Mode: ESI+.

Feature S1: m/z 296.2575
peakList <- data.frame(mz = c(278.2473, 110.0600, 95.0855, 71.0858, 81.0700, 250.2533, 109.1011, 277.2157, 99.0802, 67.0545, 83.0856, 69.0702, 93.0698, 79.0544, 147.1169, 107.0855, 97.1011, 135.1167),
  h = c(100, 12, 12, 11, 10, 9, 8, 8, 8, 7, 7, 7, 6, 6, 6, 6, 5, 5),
  ann = c("C18H32NO+", NA, "C7H11+", "C5H11+", "C6H9+", NA, "C8H13+", NA, "C6H11O+", "C5H7+", "C6H11+", "C5H9+", "C7H9+", "C6H7+", "C11H15+", "C8H11+", "C7H13+", "C10H15+"))
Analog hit: FA 18:1;O2 | [M+H-H2O]+ | delta -0.9840 | +HN -O. That gives C18H34NO2+. Treat the relationship as a lead only. It comes off at 6.7 min.

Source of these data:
Species: Mus musculus
Acquired on: Q Exactive
Extract: methanol-water (1:1)
Material: stool
Time: post stress
Latitude and longitude as deposited: 42.06 N, 87.67 W
Strain: C57BL/6N
Treatment: MV
Method: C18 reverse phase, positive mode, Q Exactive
Sleep: ad libitum
Study: ONR Primary - Stool
